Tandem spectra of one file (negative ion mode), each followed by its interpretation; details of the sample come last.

dict(Id=1, PrecMz=425.2907, PrecursorCharge="1-", m_z=[59.0138, 96.9601, 183.1389, 195.1389, 196.1424, 211.1339, 212.1377, 213.1496, 315.2684, 359.2590, 377.2687, 395.2819, 407.2808, 425.2907], rel_int=[340, 160, 890, 2280, 140, 3130, 150, 810, 380, 280, 340, 100, 100, 10000], assignment=["C2H3O2-", "", "C11H19O2-", "C12H19O2-", "", "C12H19O3-", "", "C12H21O3-", "", "C23H35O3- (loss of CH6O3)", "C23H37O4- (loss of CH4O2)", "", "", "precursor"])
ID: Composition C24H41O6-; not identified further. Likely class: Fatty Acyls. Estimated probability 0.99. Collision energy 27.5.

dict(Id=2, PrecMz=425.2906, PrecursorCharge="1-", m_z=[59.0138, 61.9884, 92.9281, 183.1390, 195.1389, 196.1425, 211.1338, 212.1371, 213.1495, 315.2686, 359.2588, 377.2683, 407.2797, 425.2905], rel_int=[440, 110, 340, 1200, 2440, 150, 3291, 190, 760, 290, 220, 290, 150, 10000], assignment=["C2H3O2-", "", "", "C11H19O2-", "C12H19O2-", "", "C12H19O3-", "", "C12H21O3-", "C22H35O-", "C23H35O3- (loss of CH6O3)", "", "C24H39O5- (loss of H2O)", "precursor"])
ID: Composition C24H41O6-; not identified further. Likely class: Fatty Acyls. Estimated probability 0.99. Collision energy 27.5.

dict(Id=3, PrecMz=433.2072, PrecursorCharge="1-", m_z=[59.0138, 61.9883, 71.0137, 73.0296, 81.0344, 89.0245, 99.0453, 101.0242, 123.0451, 125.0244, 167.0348, 197.0456, 313.0646, 343.0769], rel_int=[10000, 1010, 230, 180, 220, 160, 200, 290, 140, 430, 1240, 290, 390, 160], assignment=["C2H3O2-", "", "", "", "", "", "", "", "", "C6H5O3-", "C8H7O4-", "", "", ""])
ID: Composition C20H33O10-; not identified further. Estimated probability 1.00. Collision energy 27.5.

dict(Id=4, PrecMz=431.1554, PrecursorCharge="1-", m_z=[59.0137, 71.0138, 73.0294, 83.0139, 89.0244, 101.0244, 109.0295, 113.0245, 134.0376, 149.0608, 153.0194, 283.0605, 311.0569, 311.1131], rel_int=[10000, 2070, 1670, 600, 1670, 1730, 1500, 1140, 740, 1281, 2150, 740, 1180, 1949], assignment=["C2H3O2-", "C3H3O2-", "C3H5O2-", "C4H3O2-", "C3H5O3-", "C4H5O3-", "C6H5O2-", "C5H5O3-", "", "C9H9O2-", "C7H5O4-", "C16H11O5-", "", "C15H19O7-"])
ID: Composition C19H27O11-; not identified further. Estimated probability 1.00. Collision energy 27.5.

dict(Id=5, PrecMz=431.1556, PrecursorCharge="1-", m_z=[59.0138, 71.0138, 73.0296, 89.0244, 101.0242, 113.0246, 283.0618, 311.0555, 431.1541], rel_int=[10000, 210, 110, 140, 160, 130, 140, 190, 110], assignment=["C2H3O2-", "", "", "", "", "", "", "", "precursor"])
ID: Composition C19H27O11-; not identified further. Estimated probability 1.00. Collision energy 27.5.

dict(Id=6, PrecMz=428.1559, PrecursorCharge="1-", m_z=[59.0138, 71.0138, 73.0295, 78.0349, 89.0244, 101.0242, 113.0244, 122.0248, 123.0285, 136.0404, 164.0353, 190.0269, 205.0506, 428.1560], rel_int=[8208, 850, 300, 410, 260, 560, 330, 10000, 300, 6221, 1010, 680, 770, 3301], assignment=["C2H3O2-", "C3H3O2-", "", "C5H4N-", "", "C4H5O3-", "", "C6H4NO2-", "", "C7H6NO2-", "C8H6NO3-", "", "C11H9O4-", "precursor"])
ID: C19H26NO10-; most likely C19H27NO10 as [M-H]-. No structure assigned. Estimated probability 0.70. Collision energy 27.5.

dict(Id=7, PrecMz=435.1293, PrecursorCharge="1-", m_z=[59.0138, 109.0295, 121.0294, 123.0453, 137.0245, 148.0166, 149.0244, 163.0401, 165.0193, 167.0349, 227.0713, 255.0663, 273.0765, 435.1292], rel_int=[950, 4221, 990, 1450, 1700, 2849, 3450, 1150, 1200, 8638, 1220, 2050, 8779, 10000], assignment=["C2H3O2-", "C6H5O2-", "C7H5O2-", "C7H7O2-", "C7H5O3-", "", "C8H5O3-", "C9H7O3-", "C8H5O4-", "C8H7O4-", "C14H11O3-", "C15H11O4-", "C15H13O5-", "precursor"])
ID: C21H23O10-; most likely C21H24O10 as [M-H]-. No structure assigned. Estimated probability 1.00. Collision energy 27.5.

dict(Id=8, PrecMz=426.1402, PrecursorCharge="1-", m_z=[71.0137, 72.0454, 78.9589, 82.0298, 96.9601, 98.0247, 100.0404, 119.0502, 192.1026, 218.0818, 220.0976, 221.1020, 264.0874, 426.1404], rel_int=[360, 1240, 500, 6201, 1110, 1949, 3521, 3621, 1010, 480, 5088, 320, 630, 10000], assignment=["C3H3O2-", "C3H6NO-", "", "C4H4NO-", "", "C4H4NO2-", "C4H6NO2-", "C8H7O-", "C11H14NO2-", "C12H12NO3-", "C12H14NO3-", "", "C13H14NO5-", "precursor"])
ID: Ion C19H24NO10-; neutral C19H25NO10, RDBE 8; structure open. Collision energy 27.5.

dict(Id=9, PrecMz=427.2333, PrecursorCharge="1-", m_z=[57.0344, 59.0138, 71.0138, 73.0294, 83.0138, 85.0295, 89.0243, 96.9601, 99.0089, 101.0244, 113.0243, 161.0454, 367.2143, 385.2227], rel_int=[180, 10000, 1650, 610, 290, 670, 460, 210, 180, 1220, 650, 760, 240, 1730], assignment=["", "C2H3O2-", "C3H3O2-", "C3H5O2-", "", "C4H5O2-", "C3H5O3-", "", "", "C4H5O3-", "C5H5O3-", "C6H9O5-", "", "C20H33O7- (loss of C2H2O)"])
ID: C22H35O8-; most likely C22H36O8 as [M-H]-. No structure assigned. Estimated probability 0.96. Collision energy 27.5.

dict(Id=10, PrecMz=429.1034, PrecursorCharge="1-", m_z=[57.0345, 59.0138, 71.0138, 99.0451, 101.0244, 108.0217, 109.0295, 152.0115, 153.0193, 161.0456, 267.0508, 285.0618, 327.0721, 429.1033], rel_int=[1400, 2490, 560, 660, 560, 1360, 9692, 2749, 10000, 700, 5718, 6992, 3169, 3069], assignment=["C3H5O-", "C2H3O2-", "C3H3O2-", "C5H7O2-", "C4H5O3-", "C6H4O2-•", "C6H5O2-", "C7H4O4-•", "C7H5O4-", "C6H9O5-", "C12H11O7-", "C12H13O8-", "C14H15O9-", "precursor"])
ID: C18H21O12-; most likely C18H22O12 as [M-H]-. No structure assigned. Estimated probability 0.99. Collision energy 27.5.

dict(Id=11, PrecMz=431.1919, PrecursorCharge="1-", m_z=[59.0138, 73.0294, 83.0138, 99.0451, 101.0244, 207.1388, 209.1181, 225.1492, 251.1288, 269.1392, 270.1423, 311.1497, 371.1702, 431.1917], rel_int=[4980, 1331, 1170, 1720, 910, 1110, 3660, 640, 890, 10000, 830, 650, 1120, 2419], assignment=["C2H3O2-", "C3H5O2-", "C4H3O2-", "C5H7O2-", "C4H5O3-", "C13H19O2-", "C12H17O3-", "C13H21O3-", "C14H19O4-", "C14H21O5-", "", "C16H23O6-", "C18H27O8- (loss of C2H4O2)", "precursor"])
ID: Composition C20H31O10-; not identified further. Estimated probability 1.00. Collision energy 27.5.

dict(Id=12, PrecMz=429.1763, PrecursorCharge="1-", m_z=[59.0137, 71.0138, 73.0294, 85.0294, 89.0244, 99.0452, 101.0243, 113.0243, 119.0350, 161.1335, 179.0558, 205.1231, 249.1129, 429.1751], rel_int=[10000, 3459, 340, 770, 3960, 570, 1940, 1300, 1670, 1450, 560, 3420, 4509, 2040], assignment=["C2H3O2-", "C3H3O2-", "C3H5O2-", "C4H5O2-", "C3H5O3-", "C5H7O2-", "C4H5O3-", "C5H5O3-", "C4H7O4-", "", "", "C13H17O2-", "C14H17O4-", "precursor"])
ID: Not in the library, but it fragments like 12:4+3O fatty acyl hexoside (O=C(O)CC1CCC(=O)C1CC=CCCOC1OC(CO)C(O)C(O)C1O) offset by +42.0106 = +C2H2O. Formula C20H30O10, [M-H]-. Reads as an acetyl group added. Treat the relationship as a lead only. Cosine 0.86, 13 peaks. Collision energy 27.5.

dict(Id=13, PrecMz=429.1763, PrecursorCharge="1-", m_z=[59.0138, 71.0138, 85.0295, 89.0244, 99.0451, 101.0244, 113.0246, 119.0349, 161.0455, 161.1333, 179.0557, 205.1232, 249.1130, 429.1755], rel_int=[10000, 2639, 530, 2830, 350, 1530, 1100, 1400, 350, 1379, 470, 2440, 4250, 4070], assignment=["C2H3O2-", "C3H3O2-", "C4H5O2-", "C3H5O3-", "C5H7O2-", "C4H5O3-", "C5H5O3-", "C4H7O4-", "C6H9O5-", "", "", "C13H17O2-", "C14H17O4-", "precursor"])
ID: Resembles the [M-H]- spectrum of 12:4+3O fatty acyl hexoside (O=C(O)CC1CCC(=O)C1CC=CCCOC1OC(CO)C(O)C(O)C1O, m/z 387.1661); the precursor differs by +C2H2O. Likely C20H30O10, observed as [M-H]-. Probably an acetyl group added; the site is not known. The link is tentative. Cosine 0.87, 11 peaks. Collision energy 27.5.

dict(Id=14, PrecMz=429.1398, PrecursorCharge="1-", m_z=[57.0345, 59.0138, 108.0217, 151.0400, 152.0114, 175.0398, 177.0190, 192.0428, 193.0504, 205.0869, 207.0661, 208.0739, 223.0974, 285.0614], rel_int=[5161, 1790, 1650, 860, 1429, 970, 1070, 1440, 2671, 1120, 1730, 3521, 10000, 1140], assignment=["C3H5O-", "C2H3O2-", "C6H4O2-•", "C8H7O3-", "C7H4O4-•", "C10H7O3-", "C9H5O4-", "C10H8O4-•", "C10H9O4-", "C12H13O3-", "C11H11O4-", "C11H12O4-•", "C12H15O4-", "C12H13O8-"])
ID: C19H25O11-; most likely C19H26O11 as [M-H]-. No structure assigned. Estimated probability 0.98. Collision energy 27.5.

dict(Id=15, PrecMz=431.2200, PrecursorCharge="1-", m_z=[59.0136, 78.9590, 96.9696, 150.9802, 152.9958, 153.9992, 171.0063, 283.0613, 311.0561, 341.0659, 431.2196], rel_int=[100, 5581, 740, 180, 10000, 140, 510, 390, 610, 200, 770], assignment=["", "O3P-", "H2O4P-", "", "C3H6O5P-", "", "C3H8O6P-", "", "", "", "precursor"])
ID: [M-H]- of LPA 18:3, C21H37O7P. Estimated probability 0.97. Collision energy 27.5.

dict(Id=16, PrecMz=433.1137, PrecursorCharge="1-", m_z=[59.0138, 81.0345, 95.0503, 97.0296, 99.0451, 123.0452, 125.0244, 137.0242, 167.0349, 197.0453, 287.0767, 313.0714, 343.0821, 433.1104], rel_int=[4690, 1450, 580, 420, 1190, 590, 3359, 420, 10000, 2010, 820, 1591, 400, 560], assignment=["C2H3O2-", "C5H5O-", "C6H7O-", "C5H5O2-", "C5H7O2-", "C7H7O2-", "C6H5O3-", "C7H5O3-", "C8H7O4-", "C9H9O5-", "C12H15O8-", "C17H13O6-", "C18H15O7- (loss of C3H6O3)", "precursor"])
ID: C21H21O10-; most likely C21H22O10 as [M-H]-. No structure assigned. Estimated probability 0.99. Collision energy 27.5.

dict(Id=17, PrecMz=433.1137, PrecursorCharge="1-", m_z=[109.0294, 121.0296, 135.0088, 149.0242, 163.0038, 240.0427, 241.0503, 243.0660, 252.0421, 253.0505, 271.0610, 272.0644, 403.1030, 433.1152], rel_int=[4700, 530, 980, 660, 700, 3369, 2100, 7378, 560, 1020, 10000, 740, 1620, 610], assignment=["C6H5O2-", "C7H5O2-", "", "C8H5O3-", "", "C14H8O4-•", "C14H9O4-", "C14H11O4-", "", "C15H9O4-", "C15H11O5-", "", "C20H19O9- (loss of CH2O)", "precursor"])
ID: C21H21O10-; most likely C21H22O10 as [M-H]-. No structure assigned. Estimated probability 0.92. Collision energy 27.5.

dict(Id=18, PrecMz=429.2126, PrecursorCharge="1-", m_z=[59.0138, 71.0138, 73.0297, 85.0297, 89.0244, 101.0243, 113.0243, 119.0351, 161.0454, 189.1286, 387.2009], rel_int=[10000, 440, 140, 150, 260, 350, 200, 120, 150, 130, 280], assignment=["C2H3O2-", "C3H3O2-", "", "", "", "", "", "", "", "", ""])
ID: Composition C21H33O9-; not identified further. Estimated probability 1.00. Collision energy 27.5.

dict(Id=19, PrecMz=427.2697, PrecursorCharge="1-", m_z=[59.0138, 91.0403, 275.2017, 293.2125], rel_int=[10000, 220, 200, 1090], assignment=["C2H3O2-", "", "", "C18H29O3-"])
ID: Composition C23H39O7-; not identified further. Estimated probability 1.00. Collision energy 27.5.

dict(Id=20, PrecMz=431.1190, PrecursorCharge="1-", m_z=[57.0345, 59.0138, 71.0138, 73.0295, 85.0294, 97.0295, 99.0451, 101.0243, 125.0244, 161.0453, 268.0374, 269.0435, 283.0618, 311.0561], rel_int=[6851, 3740, 1080, 510, 480, 1550, 4851, 1710, 10000, 670, 1870, 610, 650, 980], assignment=["C3H5O-", "C2H3O2-", "C3H3O2-", "", "C4H5O2-", "C5H5O2-", "C5H7O2-", "C4H5O3-", "C6H5O3-", "C6H9O5-", "", "", "", ""])
ID: [M-H]- of Licoagroside B (C18H24O12); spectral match. Cc1occc(=O)c1OC1OC(COC(=O)CC(C)(O)CC(=O)O)C(O)C(O)C1O A positional isomer or stereoisomer could give the same spectrum. Compound class: Saccharolipids. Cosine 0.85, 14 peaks. Collision energy 27.5.

dict(Id=21, PrecMz=431.1918, PrecursorCharge="1-", m_z=[59.0138, 71.0138, 73.0294, 101.0244, 113.0244, 165.1283, 183.1388, 184.1423, 209.1182, 227.1287, 228.1318, 283.0609, 311.0556, 431.1905], rel_int=[1440, 480, 500, 460, 380, 2280, 7500, 350, 400, 10000, 570, 530, 930, 460], assignment=["C2H3O2-", "C3H3O2-", "C3H5O2-", "C4H5O3-", "", "C11H17O-", "C11H19O2-", "", "C12H17O3-", "C12H19O4-", "", "", "", "precursor"])
ID: C20H31O10-; most likely C20H32O10 as [M-H]-. No structure assigned. Estimated probability 0.99. Collision energy 27.5.

dict(Id=22, PrecMz=427.2697, PrecursorCharge="1-", m_z=[59.0138, 60.0173, 96.9606, 293.2120], rel_int=[10000, 100, 120, 530], assignment=["C2H3O2-", "", "", "C18H29O3-"])
ID: Composition C23H39O7-; not identified further. Estimated probability 0.98. Collision energy 27.5.

dict(Id=23, PrecMz=427.1605, PrecursorCharge="1-", m_z=[59.0138, 60.0171, 148.0530, 163.0763], rel_int=[10000, 100, 1120, 1460], assignment=["C2H3O2-", "", "C9H8O2-•", "C10H11O2-"])
ID: Composition C20H27O10-; not identified further. Estimated probability 0.99. Collision energy 27.5.

dict(Id=24, PrecMz=425.1656, PrecursorCharge="1-", m_z=[59.0138, 61.9883, 69.9531, 71.0138, 73.0297, 75.0088, 85.0297, 88.9881, 101.0245, 113.0246, 147.0662, 201.0771, 263.1131, 305.1238], rel_int=[10000, 650, 380, 2321, 220, 220, 230, 480, 400, 210, 620, 680, 350, 890], assignment=["C2H3O2-", "", "", "C3H3O2-", "", "", "", "C2HO4-", "C4H5O3-", "", "C6H11O4-", "C9H13O5-", "", "C13H21O8-"])
ID: Composition C17H29O12-; not identified further. Estimated probability 0.98. Collision energy 27.5.

dict(Id=25, PrecMz=435.1506, PrecursorCharge="1-", m_z=[59.0138, 71.0138, 96.9601, 137.0242, 149.0245, 150.0323, 161.0454, 162.0317, 164.0480, 165.0556, 166.0591, 180.0424, 195.0662, 327.1083], rel_int=[800, 750, 1880, 540, 2920, 4419, 460, 450, 1880, 10000, 550, 460, 3650, 2739], assignment=["C2H3O2-", "C3H3O2-", "", "C7H5O3-", "C8H5O3-", "C8H6O3-•", "C6H9O5-", "", "C9H8O3-•", "C9H9O3-", "", "", "C10H11O4-", "C15H19O8-"])
ID: Composition C18H27O12-; not identified further. Likely class: Organooxygen compounds. Estimated probability 0.96. Collision energy 27.5.
Possible structures for C16H24O10 [M+CH3COO]- (probability): COc1cc(C(O)C(O)CO)ccc1OC1OC(CO)C(O)C(O)C1O (0.18); Guaiacylglycerol 2-glucoside, COc1cc(C(O)C(CO)OC2OC(CO)C(O)C(O)C2O)ccc1O (0.08); none of these (0.74)

dict(Id=26, PrecMz=431.1191, PrecursorCharge="1-", m_z=[57.0345, 59.0138, 69.0346, 71.0137, 97.0294, 99.0452, 101.0244, 113.0246, 125.0244, 126.0274, 161.0453, 268.0372, 269.0454, 311.0564], rel_int=[7798, 1650, 350, 630, 1570, 4890, 1560, 260, 10000, 330, 560, 770, 740, 340], assignment=["C3H5O-", "C2H3O2-", "C4H5O-", "C3H3O2-", "C5H5O2-", "C5H7O2-", "C4H5O3-", "C5H5O3-", "C6H5O3-", "", "C6H9O5-", "", "", ""])
ID: [M-H]-, C18H24O12, Cc1occc(=O)c1OC1OC(COC(=O)CC(C)(O)CC(=O)O)C(O)C(O)C1O, Licoagroside B [level 2] A positional isomer or stereoisomer could give the same spectrum. Belongs to Lipids and lipid-like molecules > Saccharolipids. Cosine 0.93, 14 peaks. Collision energy 27.5.

dict(Id=27, PrecMz=435.1294, PrecursorCharge="1-", m_z=[59.0138, 109.0294, 121.0295, 123.0452, 148.0166, 149.0243, 163.0399, 167.0348, 227.0707, 243.0658, 255.0661, 256.0695, 273.0767, 435.1292], rel_int=[1370, 1250, 2729, 2080, 4519, 8232, 750, 3340, 930, 690, 10000, 770, 5762, 700], assignment=["C2H3O2-", "C6H5O2-", "C7H5O2-", "C7H7O2-", "", "C8H5O3-", "C9H7O3-", "C8H7O4-", "C14H11O3-", "C14H11O4-", "C15H11O4-", "", "C15H13O5-", "precursor"])
ID: C21H23O10-; most likely C21H24O10 as [M-H]-. No structure assigned. Estimated probability 0.98. Collision energy 27.5.

dict(Id=28, PrecMz=429.1763, PrecursorCharge="1-", m_z=[59.0137, 71.0138, 73.0294, 85.0295, 89.0244, 101.0244, 107.0504, 113.0243, 187.1128, 223.1336, 225.1494, 267.1233, 387.2013, 429.1728], rel_int=[10000, 1300, 490, 380, 630, 730, 370, 600, 480, 2380, 650, 2610, 430, 390], assignment=["C2H3O2-", "C3H3O2-", "C3H5O2-", "", "C3H5O3-", "C4H5O3-", "", "C5H5O3-", "C13H15O-", "C13H19O3-", "C13H21O3-", "C14H19O5-", "", "precursor"])
ID: C20H29O10-; most likely C20H30O10 as [M-H]-. No structure assigned. Estimated probability 0.98. Collision energy 27.5.

dict(Id=29, PrecMz=425.2541, PrecursorCharge="1-", m_z=[59.0138, 59.9534, 92.9278, 94.9357, 113.0527, 233.2860, 291.1975, 407.2130], rel_int=[10000, 100, 480, 120, 100, 100, 340, 110], assignment=["C2H3O2-", "", "", "", "", "", "", ""])
ID: Composition C23H37O7-; not identified further. Estimated probability 0.95. Collision energy 27.5.
Possible structures for C22H36O5 [M+HCOO]- (probability): aphidicolin-17-monoacetate, CC(=O)OCC1(O)CCC23CC1CC2CCC1C(C)(CO)C(O)CCC13C (0.12); none of these (0.88)

dict(Id=30, PrecMz=431.2285, PrecursorCharge="1-", m_z=[59.0138, 71.0138, 73.0294, 83.0138, 89.0244, 101.0244, 113.0245, 153.0921, 161.0454, 209.1547, 269.1395, 283.0612, 311.0562, 341.0667], rel_int=[10000, 1260, 1420, 410, 450, 1379, 600, 420, 510, 390, 490, 1230, 2030, 610], assignment=["C2H3O2-", "C3H3O2-", "C3H5O2-", "C4H3O2-", "C3H5O3-", "C4H5O3-", "C5H5O3-", "C9H13O2-", "C6H9O5-", "", "C14H21O5-", "", "", ""])
ID: Composition C21H35O9-; not identified further. Estimated probability 1.00. Collision energy 27.5.

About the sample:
Species named by the depositors: Erythrina variegata
MS platform: Q Exactive
Study: Reference metabolome of Erythrina variegata, several tissues, redundant spectra removed
